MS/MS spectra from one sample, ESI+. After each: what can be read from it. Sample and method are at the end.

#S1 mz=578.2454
85.0291 → 76.3 (C4H5O2+); 87.0084 → 20.2 (C3H3O3+); 97.0289 → 33.2 (C5H5O2+); 105.0186 → 99.1 (C3H5O4+); 109.0291 → 34.3 (C6H5O2+); 127.0393 → 100.0 (C6H7O3+); 145.0498 → 50.9 (C6H9O4+); 151.1120 → 20.7 (C10H15O+); 231.0506 → 43.9 (C9H11O7+); 249.0603 → 13.2 (C9H13O8+)
Which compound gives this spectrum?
C25H40NO14+; most likely C25H36O14 as [M+NH4]+. No structure assigned. Confidence 0.99. RT = 5.3 min

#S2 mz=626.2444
85.0291 → 7.7 (C4H5O2+); 127.0390 → 12.3 (C6H7O3+); 137.0596 → 13.0 (C8H9O2+); 145.0497 → 8.4 (C6H9O4+); 151.0756 → 20.8 (C9H11O2+); 285.1135 → 7.8 (C17H17O4+); 287.1278 → 30.0 (C17H19O4+); 313.1436 → 34.1 (C19H21O4+); 331.1540 → 100.0 (C19H23O5+); 343.1541 → 16.5 (C20H23O5+)
Best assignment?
C29H40NO14+; most likely C29H36O14 as [M+NH4]+. No structure assigned. Confidence 0.94. RT = 4.7 min.
Chance of each structure for C29H36O14 [M+NH4]+: COc1cc(C2Oc3c(OC)cc(CCCO)cc3C2COC2OC(COC(=O)CC(=O)O)C(O)C(O)C2O)ccc1O (in silico), p=0.21 | something else, p=0.79

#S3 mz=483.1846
147.0438 → 1.3 (C9H7O2+); 185.0416 → 1.7 (C6H10NaO5+); 227.0528 → 4.5 (C8H12NaO6+); 235.1312 → 2.7 (C12H20NaO3+); 245.0633 → 8.5 (C8H14NaO7+); 271.0426 → 12.5 (C9H12NaO8+); 289.0530 → 1.9 (C9H14NaO9+); 397.1827 → 9.3 (C18H30NaO8+ (C3H2O3 lost)); 439.1921 → 23.1 (C20H32NaO9+ (CO2 lost)); 483.1826 → 100.0 (C21H32NaO11+ precursor)
Annotation?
C21H32NaO11+; most likely C21H32O11 as [M+Na]+. No structure assigned. Confidence 0.94. RT = 5.3 min

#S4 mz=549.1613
337.0706 → 35.8 (C19H13O6+); 379.0812 → 61.9; 391.0813 → 40.7; 405.0971 → 44.9 (C23H17O7+); 409.0922 → 78.3; 423.1073 → 39.0 (C23H19O8+); 427.1023 → 49.1 (C22H19O9+); 477.1180 → 41.2 (C26H21O9+ (H8O4 lost)); 495.1291 → 100.0 (C26H23O10+ (3 H2O lost)); 513.1395 → 54.4 (C26H25O11+ (2 H2O lost))
What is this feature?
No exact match. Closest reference: Isoschaftoside, O=c1cc(-c2ccc(O)cc2)oc2c(C3OC(CO)C(O)C(O)C3O)c(O)c(C3OCC(O)C(O)C3O)c(O)c12 ([M+H]+ 565.1552), shifted by -15.9949 (-O). That gives C26H28O13 ([M+H]+). The scaffold is a hypothesis. RT = 4.5 min

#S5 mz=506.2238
69.0342 → 7.6 (C4H5O+); 85.0289 → 7.6 (C4H5O2+); 87.0445 → 12.7 (C4H7O2+); 97.0290 → 14.6 (C5H5O2+); 115.0393 → 41.2 (C5H7O3+); 133.0497 → 40.8 (C5H9O4+); 150.0766 → 5.8 (C5H12NO4+); 163.0753 → 12.2 (C10H11O2+); 195.1018 → 100.0 (C11H15O3+); 207.1023 → 7.1 (C12H15O3+)
Which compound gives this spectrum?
C22H36NO12+; most likely C22H32O12 as [M+NH4]+. No structure assigned. Class: Organooxygen compounds. Confidence 0.98. RT = 4.8 min.
Chance of each structure for C22H32O12 [M+NH4]+: C=CCc1cc(OC)c(OC2OC(COC3OCC(O)(CO)C3O)C(O)C(O)C2O)c(OC)c1 (in silico), p=0.19 | something else, p=0.81

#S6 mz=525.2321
277.1790 → 8.0; 287.0375 → 26.8 (C9H12NaO9+); 289.0536 → 8.7 (C9H14NaO9+); 334.9881 → 9.3; 439.2323 → 8.9; 463.2311 → 7.5 (C23H36NaO8+ (CH2O3 lost)); 481.2427 → 28.6 (C23H38NaO9+ (CO2 lost)); 489.2101 → 9.0; 507.2209 → 21.3 (C24H36NaO10+ (H2O lost)); 525.2321 → 100.0 (C24H38NaO11+ precursor)
Which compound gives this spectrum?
C24H38NaO11+; most likely C24H38O11 as [M+Na]+. No structure assigned. Confidence 0.93. RT = 5.4 min

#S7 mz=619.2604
85.0289 → 41.0 (C4H5O2+); 95.0496 → 13.9 (C6H7O+); 103.0395 → 18.5 (C4H7O3+); 109.0287 → 14.2 (C6H5O2+); 127.0389 → 45.6 (C6H7O3+); 145.0495 → 39.3 (C6H9O4+); 151.1119 → 100.0 (C10H15O+); 169.1225 → 73.5 (C10H17O2+); 235.1330 → 15.2 (C14H19O3+); 334.9554 → 17.3
Which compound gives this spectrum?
The ion is C28H43O15+. Confidence 0.95. RT = 5.4 min

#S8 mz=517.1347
121.0287 → 69.4 (C7H5O2+); 163.0392 → 31.1 (C9H7O3+); 315.0498 → 47.2 (C16H11O7+); 333.0612 → 37.9 (C16H13O8+); 345.0603 → 51.5 (C17H13O8+); 363.0709 → 100.0 (C17H15O9+); 379.0803 → 34.2 (C21H15O7+); 381.0814 → 58.4 (C17H17O10+); 433.0897 → 29.8; 481.1129 → 37.7 (C25H21O10+ (2 H2O lost))
Best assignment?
The ion is C25H25O12+. Confidence 0.99. RT = 3.9 min

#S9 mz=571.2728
130.9572 → 0.7; 191.1049 → 0.8; 259.1670 → 2.1 (C15H24NaO2+); 261.1827 → 10.3 (C15H26NaO2+); 333.0790 → 13.1 (C11H18NaO10+); 335.0949 → 29.4 (C11H20NaO10+); 359.6835 → 0.7; 571.2728 → 100.0 (C26H44NaO12+ precursor)
Best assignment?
C26H44NaO12+; most likely C26H44O12 as [M+Na]+. No structure assigned. Confidence 0.98. RT = 5.2 min

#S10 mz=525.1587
97.0289 → 3.6; 245.0629 → 3.9; 259.1662 → 4.7 (C15H24NaO2+); 287.0374 → 10.5 (C9H12NaO9+); 289.0533 → 66.9 (C9H14NaO9+); 371.1317 → 28.6 (C15H24NaO9+); 481.2414 → 17.8; 507.1482 → 100.0 (C22H28NaO12+ (H2O lost)); 507.2196 → 9.8; 525.1573 → 82.5 (C22H30NaO13+ precursor)
Which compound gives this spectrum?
Best ion formula, uncertain: C22H30NaO13+. Confidence 0.70. RT = 5.2 min

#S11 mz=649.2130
325.0703 → 31.0 (C18H13O6+); 337.0710 → 22.6 (C19H13O6+); 349.0703 → 19.3 (C20H13O6+); 355.0818 → 21.5 (C19H15O7+); 379.0810 → 48.1 (C21H15O7+); 391.0813 → 66.2; 409.0919 → 100.0 (C22H17O8+); 427.1029 → 68.3 (C22H19O9+); 511.1602 → 20.1 (C27H27O10+); 595.1805 → 41.0 (C31H31O12+ (3 H2O lost))
What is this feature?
C31H37O15+; most likely C31H36O15 as [M+H]+. No structure assigned. Confidence 0.95. RT = 5.3 min

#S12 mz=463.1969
167.0704 → 58.5 (C9H11O3+); 191.0703 → 28.9 (C11H11O3+); 287.0549 → 26.7 (C15H11O6+); 309.1125 → 52.8; 326.1161 → 33.9 (C19H18O5+•); 327.1239 → 28.2 (C19H19O5+); 340.1306 → 43.6 (C20H20O5+•); 341.1386 → 100.0 (C20H21O5+); 356.1262 → 37.6 (C20H20O6+•); 370.1412 → 33.4 (C21H22O6+•)
Which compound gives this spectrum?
The ion is C24H31O9+. Confidence 0.94. RT = 4.3 min

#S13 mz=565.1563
271.0606 → 28.3 (C15H11O5+); 379.0805 → 41.5; 391.0816 → 24.0; 397.0922 → 49.2 (C21H17O8+); 421.0914 → 56.1 (C23H17O8+); 439.1027 → 97.9 (C23H19O9+); 475.1024 → 27.4 (C26H19O9+ (H10O5 lost)); 493.1136 → 51.7 (C26H21O10+ (H8O4 lost)); 511.1251 → 72.3 (C26H23O11+ (3 H2O lost)); 529.1348 → 100.0 (C26H25O12+ (2 H2O lost))
Best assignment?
Schaftoside, O=c1cc(-c2ccc(O)cc2)oc2c(C3OCC(O)C(O)C3O)c(O)c(C3OC(CO)C(O)C(O)C3O)c(O)c12 or a close isomer (C26H28O14, [M+H]+). Confidence 0.94. RT = 4.6 min.
Chance of each structure for C26H28O14 [M+H]+: Schaftoside, O=c1cc(-c2ccc(O)cc2)oc2c(C3OCC(O)C(O)C3O)c(O)c(C3OC(CO)C(O)C(O)C3O)c(O)c12, p=0.12 | Isoschaftoside, O=c1cc(-c2ccc(O)cc2)oc2c(C3OC(CO)C(O)C(O)C3O)c(O)c(C3OCC(O)C(O)C3O)c(O)c12, p=0.09 | something else, p=0.79

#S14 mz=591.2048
217.0474 → 8.0 (C10H10NaO4+); 219.0646 → 2.4; 233.0801 → 3.9; 234.0864 → 71.4 (C11H15NaO4+•); 235.0938 → 11.9 (C11H16NaO4+); 363.1061 → 3.4; 379.1001 → 6.4 (C16H20NaO9+); 399.1423 → 3.4; 429.1521 → 100.0 (C21H26NaO8+); 591.2051 → 55.4 (C27H36NaO13+ precursor)
Identity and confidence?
C27H36NaO13+; most likely C27H36O13 as [M+Na]+. No structure assigned. Class: Organooxygen compounds. Confidence 0.99. RT = 4.4 min.
Chance of each structure for C27H36O13 [M+Na]+: COc1cc(C(=O)C(CO)Oc2c(OC)cc(CCCO)cc2OC)ccc1OC1OC(CO)C(O)C(O)C1O (in silico), p=0.19 | something else, p=0.81

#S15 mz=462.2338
73.0291 → 67.7 (C3H5O2+); 85.0290 → 53.5 (C4H5O2+); 97.0289 → 39.5 (C5H5O2+); 115.0393 → 44.5 (C5H7O3+); 127.0391 → 34.7 (C6H7O3+); 133.0497 → 56.8 (C5H9O4+); 145.0497 → 51.0 (C6H9O4+); 151.1119 → 100.0 (C10H15O+); 193.1225 → 35.5 (C12H17O2+); 283.1540 → 20.8 (C15H23O5+)
What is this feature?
C21H36NO10+; most likely C21H32O10 as [M+NH4]+. No structure assigned. Confidence 0.96. RT = 5.2 min.
Chance of each structure for C21H32O10 [M+NH4]+: Cc1ccc(C(C)C)cc1OC1OC(COC2OCC(O)C(O)C2O)C(O)C(O)C1O (in silico), p=0.05 | Cc1ccc(C(C)C)c(OC2OC(COC3OCC(O)C(O)C3O)C(O)C(O)C2O)c1 (in silico), p=0.05 | something else, p=0.90

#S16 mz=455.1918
103.0395 → 20.7 (C4H7O3+); 127.0392 → 43.6 (C6H7O3+); 149.0963 → 21.6 (C10H13O+); 167.1068 → 64.7 (C10H15O2+); 191.1068 → 29.5 (C12H15O2+); 233.1174 → 35.8 (C14H17O3+); 257.1172 → 100.0 (C16H17O3+); 275.1279 → 44.8 (C16H19O4+); 293.1385 → 27.6 (C16H21O5+); 437.1808 → 81.7 (C22H29O9+ (H2O lost))
What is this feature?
The ion is C22H31O10+. Confidence 1.00. RT = 5.2 min

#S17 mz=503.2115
141.0525 → 5.3 (C5H10NaO3+); 171.0264 → 5.9 (C5H8NaO5+); 299.0604 → 4.9 (C9H15O11+); 317.0839 → 7.0 (C11H18NaO9+); 333.0789 → 6.7 (C11H18NaO10+); 334.8736 → 7.7; 431.1516 → 9.1 (C17H28NaO11+ (C4H8O lost)); 471.1841 → 100.0 (C20H32NaO11+ (CH4O lost)); 485.1983 → 10.8 (C21H34NaO11+ (H2O lost)); 503.2099 → 52.1 (C21H36NaO12+ precursor)
What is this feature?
C21H36NaO12+; most likely C21H36O12 as [M+Na]+. No structure assigned. Confidence 0.96. RT = 4.5 min

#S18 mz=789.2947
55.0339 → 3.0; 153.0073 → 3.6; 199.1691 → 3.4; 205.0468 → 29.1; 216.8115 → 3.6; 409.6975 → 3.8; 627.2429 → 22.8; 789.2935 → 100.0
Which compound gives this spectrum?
Unassigned. RT = 4.3 min

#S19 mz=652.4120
87.0446 → 16.8 (C4H7O2+); 89.0603 → 100.0 (C4H9O2+); 117.0915 → 3.7 (C6H13O2+); 131.0706 → 5.0 (C6H11O3+); 133.0860 → 83.1 (C6H13O3+); 177.1123 → 31.3 (C8H17O4+); 221.1385 → 3.8 (C10H21O5+); 316.0745 → 3.8; 439.8593 → 3.9; 635.3798 → 4.4
What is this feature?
C28H58O15, [M+NH4]+: HO-PEG14-OH or an isomer (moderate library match). OCCOCCOCCOCCOCCOCCOCCOCCOCCOCCOCCOCCOCCOCCO. RT = 4.3 min

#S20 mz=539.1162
163.0394 → 11.8 (C9H7O3+ caffeoyl acylium); 164.8193 → 3.9; 185.0210 → 11.2 (C9H6NaO3+); 197.0428 → 4.8 (C7H10NaO5+); 215.0530 → 8.6 (C7H12NaO6+); 264.8898 → 3.8; 290.9816 → 4.0; 359.0740 → 29.0 (C16H16NaO8+); 377.0848 → 77.5 (C16H18NaO9+); 539.1166 → 100.0 (C25H24NaO12+ precursor)
Identity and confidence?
Putatively Isochlorogenic acid A (C25H24O12, [M+Na]+): O=C(C=Cc1ccc(O)c(O)c1)OC1CC(O)(C(=O)O)CC(OC(=O)C=Cc2ccc(O)c(O)c2)C1O. RT = 5.0 min

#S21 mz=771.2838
175.0368 → 3.1 (C8H8NaO3+); 219.0636 → 2.4 (C10H12NaO4+); 351.1042 → 7.8 (C15H20NaO8+); 363.1064 → 3.7; 365.1222 → 3.9; 412.1481 → 13.8; 413.1570 → 2.6 (C21H26NaO7+); 425.1570 → 4.8 (C22H26NaO7+); 609.2310 → 29.0 (C31H38NaO11+); 771.2841 → 100.0 (C37H48NaO16+ precursor)
What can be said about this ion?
C37H48NaO16+; most likely C37H48O16 as [M+Na]+. No structure assigned. Confidence 0.96. RT = 4.8 min.
Chance of each structure for C37H48O16 [M+Na]+: COc1cc(C(O)C(CO)Oc2c(OC)cc(C3Oc4c(OC)cc(CCCO)cc4C3CO)cc2OC)ccc1OC1OC(CO)C(O)C(O)C1O (in silico), p=0.13 | COc1cc(CC2COC(c3cc(OC)c(OC(CO)C(O)c4ccc(OC5OC(CO)C(O)C(O)C5O)c(OC)c4)c(OC)c3)C2CO)ccc1O (in silico), p=0.07 | something else, p=0.80

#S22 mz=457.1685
127.0003 → 4.1 (C3H4NaO4+); 141.0522 → 7.2 (C5H10NaO3+); 182.0189 → 4.2; 243.0469 → 6.7 (C8H12NaO7+); 271.0427 → 12.7 (C9H12NaO8+); 287.0373 → 8.1 (C9H12NaO9+); 381.1532 → 9.3; 413.1793 → 5.6 (C18H30NaO9+ (CO2 lost)); 425.1420 → 100.0 (C18H26NaO10+ (CH4O lost)); 457.1686 → 41.5 (C19H30NaO11+ precursor)
Which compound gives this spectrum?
C19H30NaO11+; most likely C19H30O11 as [M+Na]+. No structure assigned. Confidence 0.98. RT = 5.1 min

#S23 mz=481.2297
86.0970 → 4.3 (C5H12N+); 120.0811 → 100.0 (C8H10N+); 173.1286 → 48.0 (C8H17N2O2+); 201.1235 → 30.8 (C9H17N2O3+); 281.1132 → 66.0 (C13H17N2O5+); 334.8784 → 4.3; 334.9151 → 3.3; 348.1927 → 2.3
What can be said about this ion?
C22H33N4O8+; most likely C22H32N4O8 as [M+H]+. No structure assigned. Class: Polypeptides. Confidence 0.99. RT = 4.2 min.
Chance of each structure for C22H32N4O8 [M+H]+: CC(C)CC(NC(=O)C(N)CO)C(=O)NC(Cc1ccccc1)C(=O)NC(CC(=O)O)C(=O)O (in silico), p=0.15 | CCC(C)C(NC(=O)C(N)CO)C(=O)NC(Cc1ccccc1)C(=O)NC(CC(=O)O)C(=O)O (in silico), p=0.06 | something else, p=0.79

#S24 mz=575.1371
353.0844 → 10.3 (C14H18NaO9+); 377.0844 → 8.0 (C16H18NaO9+); 395.0957 → 26.0; 413.1059 → 42.6 (C16H22NaO11+); 421.0749 → 8.0; 485.1036 → 11.0 (C22H22NaO11+ (C3H6O3 lost)); 515.1169 → 12.5 (C23H24NaO12+ (C2H4O2 lost)); 539.1155 → 22.3; 557.1268 → 46.7 (C25H26NaO13+ (H2O lost)); 575.1362 → 100.0 (C25H28NaO14+ precursor)
Identity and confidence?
C25H28NaO14+; most likely C25H28O14 as [M+Na]+. No structure assigned. Confidence 0.97. RT = 3.9 min

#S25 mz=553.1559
121.0287 → 87.4 (C7H5O2+); 163.0391 → 44.4 (C9H7O3+); 261.0397 → 28.0 (C13H9O6+); 315.0498 → 44.4 (C16H11O7+); 333.0606 → 34.5 (C16H13O8+); 345.0607 → 53.9 (C17H13O8+); 363.0713 → 100.0 (C17H15O9+); 379.0814 → 25.3; 381.0819 → 58.8 (C17H17O10+); 481.1130 → 29.6 (C25H21O10+ (H8O4 lost))
Which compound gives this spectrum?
C25H29O14+; most likely C25H28O14 as [M+H]+. No structure assigned. Confidence 0.99. RT = 3.9 min

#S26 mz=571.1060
137.9824 → 2.6; 167.0704 → 7.3 (C9H11O3+); 174.0679 → 2.5; 307.7653 → 2.9; 323.0526 → 100.0 (C16H12NaO6+); 333.0819 → 3.3; 485.1056 → 29.2 (C22H22NaO11+ (C3H2O3 lost)); 527.1147 → 17.9 (C24H24NaO12+ (CO2 lost)); 553.0979 → 5.9 (C25H22NaO13+ (H2O lost)); 571.1062 → 40.1 (C25H24NaO14+ precursor)
What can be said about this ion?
C25H24NaO14+; most likely C25H24O14 as [M+Na]+. No structure assigned. Confidence 0.99. RT = 5.2 min

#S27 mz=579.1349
283.0607 → 38.2 (C16H11O5+); 313.0713 → 29.6 (C17H13O6+); 334.8620 → 5.6; 334.8967 → 11.0; 334.9455 → 5.0; 337.0708 → 33.7 (C19H13O6+); 349.0706 → 12.7 (C20H13O6+); 367.0816 → 100.0 (C20H15O7+); 385.0911 → 17.1 (C20H17O8+); 513.1053 → 7.1 (C25H21O12+ (CH6O3 lost))
Which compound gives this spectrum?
The ion is C26H27O15+. Confidence 0.99. RT = 4.2 min

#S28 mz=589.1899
82.9166 → 3.6; 219.0632 → 7.4 (C10H12NaO4+); 334.8622 → 8.1; 334.9035 → 8.0; 334.9781 → 3.6; 351.1045 → 23.0 (C15H20NaO8+); 365.1212 → 9.9 (C16H22NaO8+); 427.1366 → 18.8 (C21H24NaO8+); 558.5054 → 3.6; 589.1901 → 100.0 (C27H34NaO13+ precursor)
Identity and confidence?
C27H34NaO13+; most likely C27H34O13 as [M+Na]+. No structure assigned. Confidence 0.95. RT = 4.4 min

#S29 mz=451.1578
203.1044 → 14.8 (C11H16NaO2+); 259.0960 → 2.7; 264.9781 → 2.5; 347.1440 → 2.7; 365.1585 → 18.5 (C17H26NaO7+ (C3H2O3 lost)); 373.7493 → 3.0; 407.1675 → 91.6 (C19H28NaO8+ (CO2 lost)); 414.7871 → 2.9; 418.4884 → 3.3; 451.1567 → 100.0 (C20H28NaO10+ precursor)
Annotation?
C20H28NaO10+; most likely C20H28O10 as [M+Na]+. No structure assigned. Confidence 0.94. RT = 4.7 min

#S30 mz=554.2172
175.1119 → 100.0 (C12H15O+); 229.1223 → 26.1 (C15H17O2+); 233.0996 → 82.3 (C14H17OS+); 261.0946 → 28.0 (C15H17O2S+); 279.1056 → 36.2 (C15H19O3S+); 322.1466 → 19.2 (C17H24NO3S+); 351.0760 → 21.1 (C13H19O9S+); 425.1749 → 22.9 (C20H29N2O6S+); 479.1848 → 37.8 (C23H31N2O7S+ (C2H5NO2 lost)); 554.2163 → 32.0 (C25H36N3O9S+ precursor)
What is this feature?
C25H36N3O9S+; most likely C25H35N3O9S as [M+H]+. No structure assigned. Class: Carboxylic acids and derivatives. Confidence 0.95. RT = 4.8 min

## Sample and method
Organism: Chrysanthemum
Instrument: Orbitrap Fusion
This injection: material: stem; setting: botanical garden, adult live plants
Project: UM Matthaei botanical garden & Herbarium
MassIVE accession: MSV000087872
